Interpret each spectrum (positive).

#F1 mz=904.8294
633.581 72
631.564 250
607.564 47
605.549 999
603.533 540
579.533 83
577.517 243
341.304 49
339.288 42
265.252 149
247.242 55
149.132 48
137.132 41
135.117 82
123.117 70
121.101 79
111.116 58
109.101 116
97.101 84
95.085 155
Lipid: TG 54:2 (C57H106O6, [M+NH4]+). tR 4385 s.
Annotated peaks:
- m/z 633.581 C41H77O4+
- m/z 631.564 C41H75O4+
- m/z 607.564 C39H75O4+
- m/z 605.549 C39H73O4+
- m/z 603.533 C39H71O4+
- m/z 579.533 C37H71O4+
- m/z 577.517 C37H69O4+
- m/z 341.304 C21H41O3+
- m/z 339.288 C21H39O3+
- m/z 265.252 C18H33O+
- m/z 247.242 C18H31+
- m/z 149.132 C11H17+
- m/z 137.132 C10H17+
- m/z 135.117 C10H15+
- m/z 123.117 C9H15+
- m/z 121.101 C9H13+
- m/z 111.116 C8H15+
- m/z 109.101 C8H13+
- m/z 97.101 C7H13+
- m/z 95.085 C7H11+

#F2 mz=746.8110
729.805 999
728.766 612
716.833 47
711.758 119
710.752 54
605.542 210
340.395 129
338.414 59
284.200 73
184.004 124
Not annotated. tR 4408 s.

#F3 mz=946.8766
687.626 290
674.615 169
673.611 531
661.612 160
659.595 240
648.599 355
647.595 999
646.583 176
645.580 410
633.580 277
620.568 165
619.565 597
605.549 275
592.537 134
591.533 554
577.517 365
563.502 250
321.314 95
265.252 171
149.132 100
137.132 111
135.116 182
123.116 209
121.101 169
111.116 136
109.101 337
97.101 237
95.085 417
triacylglycerol; TG 57:2; C60H112O6; [M+NH4]+. tR 4417 s.
Annotated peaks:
- m/z 687.626 C45H83O4+
- m/z 673.611 C44H81O4+
- m/z 661.612 C43H81O4+
- m/z 659.595 C43H79O4+
- m/z 647.595 C42H79O4+
- m/z 645.580 C42H77O4+
- m/z 633.580 C41H77O4+
- m/z 619.565 C40H75O4+
- m/z 605.549 C39H73O4+
- m/z 591.533 C38H71O4+
- m/z 577.517 C37H69O4+
- m/z 563.502 C36H67O4+
- m/z 321.314 C22H41O+
- m/z 265.252 C18H33O+
- m/z 149.132 C11H17+
- m/z 137.132 C10H17+
- m/z 135.116 C10H15+
- m/z 123.116 C9H15+
- m/z 121.101 C9H13+
- m/z 111.116 C8H15+
- m/z 109.101 C8H13+
- m/z 97.101 C7H13+
- m/z 95.085 C7H11+

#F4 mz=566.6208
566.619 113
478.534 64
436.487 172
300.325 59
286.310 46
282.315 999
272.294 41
The ion is C38H80NO+. Class: Organonitrogen compounds. tR 4418 s.
Annotated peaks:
- m/z 566.619 C38H80NO+ (precursor)
- m/z 478.534 C33H68N+
- m/z 436.487 C30H62N+
- m/z 300.325 C19H42NO+
- m/z 286.310 C18H40NO+
- m/z 282.315 C19H40N+
- m/z 272.294 C17H38NO+

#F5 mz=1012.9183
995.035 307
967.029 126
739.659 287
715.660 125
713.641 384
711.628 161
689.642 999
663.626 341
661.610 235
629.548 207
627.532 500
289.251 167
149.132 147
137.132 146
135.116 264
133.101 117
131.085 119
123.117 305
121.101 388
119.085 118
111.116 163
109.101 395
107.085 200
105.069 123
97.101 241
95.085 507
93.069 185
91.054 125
[M+NH4]+ of TG 62:4, C65H118O6 (rule-based lipid annotation). tR 4453 s.
Annotated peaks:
- m/z 739.659 C49H87O4+
- m/z 715.660 C47H87O4+
- m/z 713.641 C47H85O4+
- m/z 711.628 C47H83O4+
- m/z 689.642 C45H85O4+
- m/z 663.626 C43H83O4+
- m/z 661.610 C43H81O4+
- m/z 629.548 C41H73O4+
- m/z 627.532 C41H71O4+
- m/z 289.251 C20H33O+
- m/z 149.132 C11H17+
- m/z 137.132 C10H17+
- m/z 135.116 C10H15+
- m/z 133.101 C10H13+
- m/z 131.085 C10H11+
- m/z 123.117 C9H15+
- m/z 121.101 C9H13+
- m/z 119.085 C9H11+
- m/z 111.116 C8H15+
- m/z 109.101 C8H13+
- m/z 107.085 C8H11+
- m/z 105.069 C8H9+
- m/z 97.101 C7H13+
- m/z 95.085 C7H11+
- m/z 93.069 C7H9+
- m/z 91.054 C7H7+

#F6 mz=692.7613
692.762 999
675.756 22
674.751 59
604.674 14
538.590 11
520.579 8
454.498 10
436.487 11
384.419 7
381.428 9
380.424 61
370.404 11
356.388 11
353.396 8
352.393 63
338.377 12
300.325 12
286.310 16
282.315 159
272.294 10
Best formula C47H97NO as [M+H]+; not identified further. tR 4550 s.
Annotated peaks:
- m/z 692.762 C47H98NO+ (precursor)
- m/z 674.751 C47H96N+
- m/z 604.674 C42H86N+
- m/z 538.590 C36H76NO+
- m/z 520.579 C36H74N+
- m/z 454.498 C30H64NO+
- m/z 436.487 C30H62N+
- m/z 384.419 C25H54NO+
- m/z 380.424 C26H54N+
- m/z 370.404 C24H52NO+
- m/z 356.388 C23H50NO+
- m/z 352.393 C24H50N+
- m/z 338.377 C23H48N+
- m/z 300.325 C19H42NO+
- m/z 286.310 C18H40NO+
- m/z 282.315 C19H40N+
- m/z 272.294 C17H38NO+

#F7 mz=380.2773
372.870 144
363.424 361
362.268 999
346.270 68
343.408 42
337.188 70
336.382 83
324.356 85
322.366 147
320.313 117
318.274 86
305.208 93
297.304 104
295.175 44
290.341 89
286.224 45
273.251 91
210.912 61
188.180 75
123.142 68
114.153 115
The ion is C22H38NO4+. tR 4641 s.
Annotated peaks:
- m/z 362.268 C22H36NO3+

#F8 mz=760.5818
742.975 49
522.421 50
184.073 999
Lipid: PC 34:1 (C42H82NO8P, [M+H]+). tR 4942 s.
Annotated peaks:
- m/z 184.073 C5H15NO4P+

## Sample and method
Organism: Homo sapiens
MS platform: LTQ Orbitrap Velos
Preparation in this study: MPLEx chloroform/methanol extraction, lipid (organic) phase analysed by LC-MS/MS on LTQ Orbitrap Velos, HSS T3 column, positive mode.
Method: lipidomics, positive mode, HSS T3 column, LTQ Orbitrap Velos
Time: 24 h
Material: primary human microvascular endothelial cells
Extract: MPLEx chloroform phase (lipids)
Treatment: icMERS-CoV infection
Project: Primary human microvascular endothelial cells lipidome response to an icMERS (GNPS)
